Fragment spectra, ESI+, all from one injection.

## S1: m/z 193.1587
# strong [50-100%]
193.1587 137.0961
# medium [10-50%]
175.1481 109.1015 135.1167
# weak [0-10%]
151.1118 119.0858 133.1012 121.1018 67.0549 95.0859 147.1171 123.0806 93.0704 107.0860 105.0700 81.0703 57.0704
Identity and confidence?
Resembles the [M+H]+ spectrum of Cashmeran (CC1C(C)(C)C2=C(C(=O)CCC2)C1(C)C, m/z 207.1743); the precursor differs by -CH2. 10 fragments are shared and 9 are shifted. Likely C13H20O, observed as [M+H]+. Reads as one CH2 fewer (demethylated form or lower homolog). The scaffold is a hypothesis. Retention 6.6 min.
Peak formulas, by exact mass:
- 67.0549: C5H7+ (C8H14O lost)
- 81.0703: C6H9+ (C7H12O lost)
- 93.0704: C7H9+ (C6H12O lost)
- 95.0859: C7H11+ (C6H10O lost)
- 105.0700: C8H9+ (C5H12O lost)
- 107.0860: C8H11+ (C5H10O lost)
- 109.1015: C8H13+ (C5H8O lost)
- 119.0858: C9H11+ (C4H10O lost)
- 121.1018: C9H13+ (C4H8O lost)
- 123.0806: C8H11O+ (C5H10 lost)
- 133.1012: C10H13+ (C3H8O lost)
- 135.1167: C10H15+ (C3H6O lost)
- 137.0961: C9H13O+ (C4H8 lost)
- 147.1171: C11H15+ (C2H6O lost)
- 151.1118: C10H15O+ (C3H6 lost)
- 175.1481: C13H19+ (H2O lost)
- 193.1587: C13H21O+ (precursor)

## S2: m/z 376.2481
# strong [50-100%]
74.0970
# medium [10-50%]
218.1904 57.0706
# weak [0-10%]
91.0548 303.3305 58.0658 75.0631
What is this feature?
The ion is C22H34NO4+. (p = 1.00). Retention 8.2 min.
Peak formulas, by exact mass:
- 57.0706: C4H9+
- 74.0970: C4H12N+
- 91.0548: C7H7+
- 218.1904: C15H24N+ (C7H10O4 lost)

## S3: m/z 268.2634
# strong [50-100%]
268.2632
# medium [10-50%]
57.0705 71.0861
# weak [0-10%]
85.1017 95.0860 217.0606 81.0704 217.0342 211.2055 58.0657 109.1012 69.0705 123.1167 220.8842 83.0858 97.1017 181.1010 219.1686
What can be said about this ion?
The ion is C17H34NO+. (p = 1.00). Retention 9.0 min.
Possible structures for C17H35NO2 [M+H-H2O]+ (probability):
- N-(2-hydroxypropyl)tetradecanamide, CCCCCCCCCCCCCC(=O)NCC(C)O: 0.16
- other: 0.84
Peak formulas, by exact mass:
- 57.0705: C4H9+
- 58.0657: C3H8N+
- 69.0705: C5H9+ (C12H25NO lost)
- 71.0861: C5H11+ (C12H23NO lost)
- 81.0704: C6H9+ (C11H25NO lost)
- 83.0858: C6H11+ (C11H23NO lost)
- 85.1017: C6H13+ (C11H21NO lost)
- 95.0860: C7H11+ (C10H23NO lost)
- 97.1017: C7H13+ (C10H21NO lost)
- 109.1012: C8H13+ (C9H21NO lost)
- 123.1167: C9H15+ (C8H19NO lost)
- 211.2055: C14H27O+ (C3H7N lost)
- 268.2632: C17H34NO+ (precursor)

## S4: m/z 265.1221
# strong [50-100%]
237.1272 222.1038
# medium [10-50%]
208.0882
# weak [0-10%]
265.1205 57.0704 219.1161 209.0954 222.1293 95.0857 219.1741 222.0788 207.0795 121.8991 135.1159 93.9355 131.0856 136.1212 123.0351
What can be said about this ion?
The ion is C18H17O2+. (p = 0.99). Retention 9.3 min.
Peak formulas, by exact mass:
- 57.0704: C4H9+
- 208.0882: C15H12O+•
- 222.1038: C16H14O+•
- 237.1272: C17H17O+ (CO lost)
- 265.1205: C18H17O2+ (precursor)

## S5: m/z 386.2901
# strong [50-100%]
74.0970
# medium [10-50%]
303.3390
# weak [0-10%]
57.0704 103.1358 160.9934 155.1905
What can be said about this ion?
The ion is C21H40NO5+. (p = 0.97). Retention 8.1 min.
Peak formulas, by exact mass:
- 57.0704: C4H9+
- 74.0970: C4H12N+

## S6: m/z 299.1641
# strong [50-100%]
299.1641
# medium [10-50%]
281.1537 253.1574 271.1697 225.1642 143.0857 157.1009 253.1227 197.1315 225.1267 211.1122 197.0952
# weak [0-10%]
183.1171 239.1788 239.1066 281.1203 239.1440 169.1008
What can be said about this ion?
The ion is C19H23O3+. (p = 1.00). Retention 7.2 min.
Peak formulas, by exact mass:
- 143.0857: C11H11+ (C8H12O3 lost)
- 157.1009: C12H13+ (C7H10O3 lost)
- 169.1008: C13H13+ (C6H10O3 lost)
- 183.1171: C14H15+ (C5H8O3 lost)
- 211.1122: C15H15O+ (C4H8O2 lost)
- 225.1642: C17H21+ (C2H2O3 lost)
- 239.1066: C16H15O2+ (C3H8O lost)
- 239.1440: C17H19O+ (C2H4O2 lost)
- 253.1227: C17H17O2+ (C2H6O lost)
- 271.1697: C18H23O2+ (CO lost)
- 281.1537: C19H21O2+ (H2O lost)
- 299.1641: C19H23O3+ (precursor)

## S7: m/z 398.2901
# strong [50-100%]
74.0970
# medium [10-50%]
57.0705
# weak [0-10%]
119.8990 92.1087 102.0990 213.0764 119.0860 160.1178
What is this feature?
The ion is C22H40NO5+. (p = 0.96). Retention 9.7 min.
Peak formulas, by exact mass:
- 57.0705: C4H9+
- 74.0970: C4H12N+

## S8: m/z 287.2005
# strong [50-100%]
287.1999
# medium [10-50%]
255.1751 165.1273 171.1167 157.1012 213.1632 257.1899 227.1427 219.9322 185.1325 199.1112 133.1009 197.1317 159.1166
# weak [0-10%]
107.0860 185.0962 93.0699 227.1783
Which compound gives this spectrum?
The ion is C19H27O2+. (p = 1.00). Retention 9.3 min.
Peak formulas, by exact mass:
- 93.0699: C7H9+ (C12H18O2 lost)
- 107.0860: C8H11+ (C11H16O2 lost)
- 133.1009: C10H13+ (C9H14O2 lost)
- 157.1012: C12H13+ (C7H14O2 lost)
- 159.1166: C12H15+ (C7H12O2 lost)
- 165.1273: C11H17O+ (C8H10O lost)
- 171.1167: C13H15+ (C6H12O2 lost)
- 185.0962: C13H13O+ (C6H14O lost)
- 185.1325: C14H17+ (C5H10O2 lost)
- 227.1427: C16H19O+ (C3H8O lost)
- 255.1751: C18H23O+ (CH4O lost)
- 257.1899: C18H25O+ (CH2O lost)
- 287.1999: C19H27O2+ (precursor)

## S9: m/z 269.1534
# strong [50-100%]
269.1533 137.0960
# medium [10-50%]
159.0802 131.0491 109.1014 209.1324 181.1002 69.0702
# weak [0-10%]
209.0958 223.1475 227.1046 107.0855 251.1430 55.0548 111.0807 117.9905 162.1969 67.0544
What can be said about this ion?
The ion is C18H21O2+. (p = 0.99). Retention 9.1 min.
Peak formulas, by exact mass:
- 55.0548: C4H7+
- 67.0544: C5H7+
- 69.0702: C5H9+
- 107.0855: C8H11+ (C10H10O2 lost)
- 109.1014: C8H13+ (C10H8O2 lost)
- 111.0807: C7H11O+ (C11H10O lost)
- 131.0491: C9H7O+ (C9H14O lost)
- 137.0960: C9H13O+ (C9H8O lost)
- 159.0802: C11H11O+ (C7H10O lost)
- 209.0958: C15H13O+ (C3H8O lost)
- 209.1324: C16H17+ (C2H4O2 lost)
- 251.1430: C18H19O+ (H2O lost)
- 269.1533: C18H21O2+ (precursor)

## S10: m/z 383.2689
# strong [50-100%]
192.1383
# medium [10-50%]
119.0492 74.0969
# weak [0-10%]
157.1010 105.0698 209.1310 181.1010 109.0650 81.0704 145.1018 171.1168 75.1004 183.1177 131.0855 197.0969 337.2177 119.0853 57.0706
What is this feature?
The ion is C24H35N2O2+. (p = 0.97). Retention 7.0 min.
Peak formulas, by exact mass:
- 74.0969: C4H12N+
- 81.0704: C6H9+
- 105.0698: C8H9+
- 109.0650: C7H9O+
- 119.0492: C8H7O+
- 145.1018: C11H13+
- 157.1010: C12H13+
- 171.1168: C13H15+
- 181.1010: C14H13+
- 192.1383: C12H18NO+ (C12H17NO lost)

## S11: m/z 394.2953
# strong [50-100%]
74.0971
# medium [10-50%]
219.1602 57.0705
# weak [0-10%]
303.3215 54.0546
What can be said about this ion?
The ion is C23H40NO4+. (p = 0.99). Retention 8.7 min.
Peak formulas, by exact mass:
- 57.0705: C4H9+
- 74.0971: C4H12N+
- 219.1602: C11H23O4+ (C12H17N lost)

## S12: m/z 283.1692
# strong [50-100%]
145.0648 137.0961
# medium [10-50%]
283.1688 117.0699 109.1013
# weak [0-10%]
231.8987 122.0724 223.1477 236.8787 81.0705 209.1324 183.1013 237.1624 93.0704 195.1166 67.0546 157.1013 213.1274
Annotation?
The ion is C19H23O2+. (p = 1.00). Retention 9.2 min.
Peak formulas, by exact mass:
- 81.0705: C6H9+
- 93.0704: C7H9+ (C12H14O2 lost)
- 109.1013: C8H13+ (C11H10O2 lost)
- 117.0699: C9H9+ (C10H14O2 lost)
- 137.0961: C9H13O+ (C10H10O lost)
- 145.0648: C10H9O+ (C9H14O lost)
- 195.1166: C15H15+ (C4H8O2 lost)
- 209.1324: C16H17+ (C3H6O2 lost)
- 223.1477: C17H19+ (C2H4O2 lost)
- 283.1688: C19H23O2+ (precursor)

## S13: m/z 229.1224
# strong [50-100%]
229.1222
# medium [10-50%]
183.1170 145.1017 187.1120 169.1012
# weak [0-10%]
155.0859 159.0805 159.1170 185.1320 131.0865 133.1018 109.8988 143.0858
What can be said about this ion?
The ion is C15H17O2+. (p = 0.99). Retention 9.8 min.
Peak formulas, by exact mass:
- 131.0865: C10H11+ (C5H6O2 lost)
- 133.1018: C10H13+ (C5H4O2 lost)
- 143.0858: C11H11+ (C4H6O2 lost)
- 145.1017: C11H13+ (C4H4O2 lost)
- 155.0859: C12H11+ (C3H6O2 lost)
- 159.0805: C11H11O+ (C4H6O lost)
- 159.1170: C12H15+ (C3H2O2 lost)
- 169.1012: C13H13+ (C2H4O2 lost)
- 183.1170: C14H15+ (CH2O2 lost)
- 185.1320: C14H17+ (CO2 lost)
- 187.1120: C13H15O+ (C2H2O lost)
- 229.1222: C15H17O2+ (precursor)

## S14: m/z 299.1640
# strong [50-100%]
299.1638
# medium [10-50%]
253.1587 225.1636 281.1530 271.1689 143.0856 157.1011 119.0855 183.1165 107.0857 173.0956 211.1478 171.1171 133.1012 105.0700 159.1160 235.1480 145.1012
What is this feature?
The ion is C19H23O3+. (p = 1.00). Retention 7.6 min.
Peak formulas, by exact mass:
- 105.0700: C8H9+ (C11H14O3 lost)
- 107.0857: C8H11+ (C11H12O3 lost)
- 119.0855: C9H11+ (C10H12O3 lost)
- 133.1012: C10H13+ (C9H10O3 lost)
- 143.0856: C11H11+ (C8H12O3 lost)
- 145.1012: C11H13+ (C8H10O3 lost)
- 157.1011: C12H13+ (C7H10O3 lost)
- 171.1171: C13H15+ (C6H8O3 lost)
- 173.0956: C12H13O+ (C7H10O2 lost)
- 183.1165: C14H15+ (C5H8O3 lost)
- 211.1478: C16H19+ (C3H4O3 lost)
- 225.1636: C17H21+ (C2H2O3 lost)
- 235.1480: C18H19+ (CH2O2 + H2O lost)
- 253.1587: C18H21O+ (CH2O2 lost)
- 299.1638: C19H23O3+ (precursor)

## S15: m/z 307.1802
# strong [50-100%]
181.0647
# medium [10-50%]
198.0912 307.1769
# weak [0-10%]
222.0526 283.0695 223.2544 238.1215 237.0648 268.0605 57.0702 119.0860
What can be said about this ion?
The ion is C20H23N2O+. (p = 0.98). Retention 9.2 min.
Peak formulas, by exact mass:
- 181.0647: C13H9O+ (C7H14N2 lost)
- 198.0912: C13H12NO+ (C7H11N lost)

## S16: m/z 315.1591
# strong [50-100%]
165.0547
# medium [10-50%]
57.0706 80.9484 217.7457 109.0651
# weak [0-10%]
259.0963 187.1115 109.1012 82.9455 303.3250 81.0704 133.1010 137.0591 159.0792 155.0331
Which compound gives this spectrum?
C19H23O4+; most likely C19H22O4 as [M+H]+. No structure assigned. (p = 0.95). Retention 10.2 min.
Peak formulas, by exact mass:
- 57.0706: C4H9+
- 81.0704: C6H9+
- 109.0651: C7H9O+
- 109.1012: C8H13+
- 133.1010: C10H13+ (C9H10O4 lost)
- 137.0591: C8H9O2+ (C11H14O2 lost)
- 165.0547: C9H9O3+ (C10H14O lost)
- 187.1115: C13H15O+ (C6H8O3 lost)
- 259.0963: C15H15O4+ (C4H8 lost)

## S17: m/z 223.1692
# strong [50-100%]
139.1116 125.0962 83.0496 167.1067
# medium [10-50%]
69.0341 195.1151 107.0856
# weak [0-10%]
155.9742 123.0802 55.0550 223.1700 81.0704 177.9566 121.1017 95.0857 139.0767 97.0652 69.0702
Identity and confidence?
C14H23O2+; most likely C14H22O2 as [M+H]+. No structure assigned. (p = 0.96). Retention 9.4 min.
Possible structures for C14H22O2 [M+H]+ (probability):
- 2,11-dimethyldodeca-2,10-diene-4,9-dione, CC(C)=CC(=O)CCCCC(=O)C=C(C)C: 0.17
- CC(C)=CC(=O)CC(C)CC(=O)C=C(C)C (in silico): 0.09
- 3,5,5-trimethyl-4-(3-oxopentyl)cyclohex-2-en-1-one, CCC(=O)CCC1C(C)=CC(=O)CC1(C)C: 0.03
- other: 0.71
Peak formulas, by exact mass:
- 55.0550: C4H7+ (C10H16O2 lost)
- 69.0341: C4H5O+ (C10H18O lost)
- 81.0704: C6H9+ (C8H14O2 lost)
- 83.0496: C5H7O+ (C9H16O lost)
- 107.0856: C8H11+ (C6H12O2 lost)
- 123.0802: C8H11O+ (C6H12O lost)
- 125.0962: C8H13O+ (C6H10O lost)
- 139.1116: C9H15O+ (C5H8O lost)
- 167.1067: C10H15O2+ (C4H8 lost)
- 223.1700: C14H23O2+ (precursor)

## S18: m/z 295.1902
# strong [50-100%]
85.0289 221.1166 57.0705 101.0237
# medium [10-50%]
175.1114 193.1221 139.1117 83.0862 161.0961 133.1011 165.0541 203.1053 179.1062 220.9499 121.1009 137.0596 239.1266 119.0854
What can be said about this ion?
The ion is C17H27O4+. (p = 1.00). Retention 9.2 min.
Peak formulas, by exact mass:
- 57.0705: C4H9+
- 83.0862: C6H11+
- 85.0289: C4H5O2+
- 101.0237: C4H5O3+ (C13H22O lost)
- 119.0854: C9H11+ (C8H16O4 lost)
- 121.1009: C9H13+ (C8H14O4 lost)
- 133.1011: C10H13+ (C7H14O4 lost)
- 137.0596: C8H9O2+ (C9H18O2 lost)
- 139.1117: C9H15O+ (C8H12O3 lost)
- 161.0961: C11H13O+ (C6H14O3 lost)
- 165.0541: C9H9O3+ (C8H18O lost)
- 175.1114: C12H15O+ (C5H12O3 lost)
- 179.1062: C11H15O2+ (C6H12O2 lost)
- 193.1221: C12H17O2+ (C5H10O2 lost)

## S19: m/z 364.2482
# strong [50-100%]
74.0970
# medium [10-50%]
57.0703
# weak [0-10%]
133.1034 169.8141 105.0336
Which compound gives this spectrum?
The ion is C21H34NO4+. (p = 0.93). Retention 8.2 min.
Peak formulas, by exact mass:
- 57.0703: C4H9+
- 74.0970: C4H12N+
- 105.0336: C7H5O+

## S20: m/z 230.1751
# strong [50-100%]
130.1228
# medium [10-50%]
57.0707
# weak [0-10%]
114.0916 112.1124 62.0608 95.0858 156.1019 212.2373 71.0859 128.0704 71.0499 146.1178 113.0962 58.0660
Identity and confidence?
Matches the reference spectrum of Icaridin. Formula C12H23NO3, ion [M+H]+, structure CCC(C)OC(=O)N1CCCCC1CCO. Retention 7.1 min.
Peak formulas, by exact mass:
- 71.0499: C4H7O+ (C8H17NO2 lost)
- 95.0858: C7H11+ (C5H13NO3 lost)
- 112.1124: C7H14N+ (C5H10O3 lost)
- 128.0704: C6H10NO2+ (C6H14O lost)
- 130.1228: C7H16NO+ from *N1CCCCC1CCO
- 156.1019: C8H14NO2+ from *C(=O)N1CCCCC1CCO

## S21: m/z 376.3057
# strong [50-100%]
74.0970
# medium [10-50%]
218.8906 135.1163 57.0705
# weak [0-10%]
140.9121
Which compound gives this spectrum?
The ion is C20H42NO5+. (p = 0.90). Retention 9.2 min.
Peak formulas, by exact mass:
- 57.0705: C4H9+
- 74.0970: C4H12N+
- 135.1163: C10H15+

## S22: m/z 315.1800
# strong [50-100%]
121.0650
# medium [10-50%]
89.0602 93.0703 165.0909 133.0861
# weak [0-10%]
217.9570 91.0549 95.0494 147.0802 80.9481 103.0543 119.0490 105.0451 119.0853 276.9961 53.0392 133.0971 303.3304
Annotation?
The ion is C16H27O6+. Possibly formed in the source. (p = 1.00). Retention 10.1 min.
Peak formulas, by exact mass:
- 89.0602: C4H9O2+
- 91.0549: C7H7+
- 93.0703: C7H9+
- 95.0494: C6H7O+
- 121.0650: C8H9O+ (C8H18O5 lost)
- 133.0861: C6H13O3+ (C10H14O3 lost)
- 147.0802: C10H11O+ (C6H16O5 lost)
- 165.0909: C10H13O2+ (C6H14O4 lost)

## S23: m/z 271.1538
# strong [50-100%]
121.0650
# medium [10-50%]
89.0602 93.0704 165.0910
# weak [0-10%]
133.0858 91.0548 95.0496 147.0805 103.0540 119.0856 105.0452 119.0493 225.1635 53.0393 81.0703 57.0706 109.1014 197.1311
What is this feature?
The ion is C14H23O5+. Possibly formed in the source. (p = 1.00). Retention 10.1 min.
Peak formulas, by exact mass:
- 89.0602: C4H9O2+ (C10H14O3 lost)
- 91.0548: C7H7+ (C7H16O5 lost)
- 93.0704: C7H9+ (C7H14O5 lost)
- 121.0650: C8H9O+ (C6H14O4 lost)
- 133.0858: C6H13O3+ (C8H10O2 lost)
- 165.0910: C10H13O2+ (C4H10O3 lost)

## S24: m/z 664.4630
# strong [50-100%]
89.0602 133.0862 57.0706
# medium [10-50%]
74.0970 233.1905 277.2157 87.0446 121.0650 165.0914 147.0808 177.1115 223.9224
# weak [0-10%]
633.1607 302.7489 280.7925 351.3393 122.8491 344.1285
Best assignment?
The ion is C34H66NO11+. (p = 1.00). Retention 10.0 min.
Peak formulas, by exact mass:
- 57.0706: C4H9+
- 87.0446: C4H7O2+
- 89.0602: C4H9O2+
- 121.0650: C8H9O+
- 133.0862: C6H13O3+
- 147.0808: C10H11O+
- 165.0914: C10H13O2+
- 233.1905: C16H25O+

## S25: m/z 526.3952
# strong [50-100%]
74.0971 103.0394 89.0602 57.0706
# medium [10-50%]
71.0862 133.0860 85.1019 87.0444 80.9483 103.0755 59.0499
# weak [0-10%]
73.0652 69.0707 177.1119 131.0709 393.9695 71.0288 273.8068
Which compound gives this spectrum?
The ion is C26H56NO9+. (p = 0.96). Retention 10.5 min.
Peak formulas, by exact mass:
- 57.0706: C4H9+
- 59.0499: C3H7O+
- 69.0707: C5H9+
- 71.0862: C5H11+
- 73.0652: C4H9O+
- 85.1019: C6H13+
- 87.0444: C4H7O2+
- 89.0602: C4H9O2+
- 103.0394: C4H7O3+
- 103.0755: C5H11O2+
- 131.0709: C6H11O3+
- 133.0860: C6H13O3+
- 177.1119: C8H17O4+

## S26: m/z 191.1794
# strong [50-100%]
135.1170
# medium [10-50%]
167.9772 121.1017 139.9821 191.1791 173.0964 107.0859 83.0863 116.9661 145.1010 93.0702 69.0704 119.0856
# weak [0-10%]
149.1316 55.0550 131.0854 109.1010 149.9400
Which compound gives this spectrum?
The ion is C14H23+. (p = 0.98). Retention 8.8 min.
Peak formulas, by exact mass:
- 55.0550: C4H7+ (C10H16 lost)
- 69.0704: C5H9+ (C9H14 lost)
- 83.0863: C6H11+ (C8H12 lost)
- 93.0702: C7H9+ (C7H14 lost)
- 107.0859: C8H11+ (C6H12 lost)
- 109.1010: C8H13+ (C6H10 lost)
- 119.0856: C9H11+ (C5H12 lost)
- 121.1017: C9H13+ (C5H10 lost)
- 135.1170: C10H15+ (C4H8 lost)
- 191.1791: C14H23+ (precursor)

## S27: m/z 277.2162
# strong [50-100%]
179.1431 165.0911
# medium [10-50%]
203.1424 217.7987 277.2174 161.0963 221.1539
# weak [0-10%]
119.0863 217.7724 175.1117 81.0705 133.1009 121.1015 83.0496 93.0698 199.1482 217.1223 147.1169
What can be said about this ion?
The ion is C18H29O2+. (p = 0.98). Retention 8.5 min.
Peak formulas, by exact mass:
- 81.0705: C6H9+ (C12H20O2 lost)
- 83.0496: C5H7O+ (C13H22O lost)
- 93.0698: C7H9+ (C11H20O2 lost)
- 119.0863: C9H11+ (C9H18O2 lost)
- 121.1015: C9H13+ (C9H16O2 lost)
- 133.1009: C10H13+ (C8H16O2 lost)
- 147.1169: C11H15+ (C7H14O2 lost)
- 161.0963: C11H13O+ (C7H16O lost)
- 165.0911: C10H13O2+ (C8H16 lost)
- 175.1117: C12H15O+ (C6H14O lost)
- 179.1431: C12H19O+ (C6H10O lost)
- 199.1482: C15H19+ (C3H10O2 lost)
- 221.1539: C14H21O2+ (C4H8 lost)
- 277.2174: C18H29O2+ (precursor)

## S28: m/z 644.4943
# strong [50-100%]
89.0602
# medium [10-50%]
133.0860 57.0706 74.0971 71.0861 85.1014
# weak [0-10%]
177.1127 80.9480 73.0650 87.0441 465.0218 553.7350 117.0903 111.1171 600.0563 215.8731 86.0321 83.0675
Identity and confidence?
The ion is C32H70NO11+. (p = 0.99). Retention 10.4 min.
Peak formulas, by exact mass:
- 57.0706: C4H9+
- 71.0861: C5H11+
- 73.0650: C4H9O+
- 85.1014: C6H13+
- 87.0441: C4H7O2+
- 89.0602: C4H9O2+
- 111.1171: C8H15+
- 133.0860: C6H13O3+
- 177.1127: C8H17O4+

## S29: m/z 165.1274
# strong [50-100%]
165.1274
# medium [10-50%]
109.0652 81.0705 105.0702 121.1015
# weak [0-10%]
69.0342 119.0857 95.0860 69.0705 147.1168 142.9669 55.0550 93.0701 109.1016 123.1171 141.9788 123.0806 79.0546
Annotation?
The ion is C11H17O+. (p = 1.00). Retention 8.0 min.
Peak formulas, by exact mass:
- 55.0550: C4H7+ (C7H10O lost)
- 69.0342: C4H5O+ (C7H12 lost)
- 69.0705: C5H9+ (C6H8O lost)
- 79.0546: C6H7+ (C5H10O lost)
- 81.0705: C6H9+ (C5H8O lost)
- 93.0701: C7H9+ (C4H8O lost)
- 95.0860: C7H11+ (C4H6O lost)
- 105.0702: C8H9+ (C3H8O lost)
- 109.0652: C7H9O+ (C4H8 lost)
- 109.1016: C8H13+ (C3H4O lost)
- 119.0857: C9H11+ (C2H6O lost)
- 121.1015: C9H13+ (C2H4O lost)
- 123.0806: C8H11O+ (C3H6 lost)
- 123.1171: C9H15+ (C2H2O lost)
- 147.1168: C11H15+ (H2O lost)
- 165.1274: C11H17O+ (precursor)

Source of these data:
Source given for the study: environmental samples
Acquired on: Q Exactive
Run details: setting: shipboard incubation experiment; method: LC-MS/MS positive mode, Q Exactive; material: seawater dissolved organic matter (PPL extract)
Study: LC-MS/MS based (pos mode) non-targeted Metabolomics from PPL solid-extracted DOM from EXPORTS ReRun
Tags: dom, EXPORTS, Marine Metabolomics
Repository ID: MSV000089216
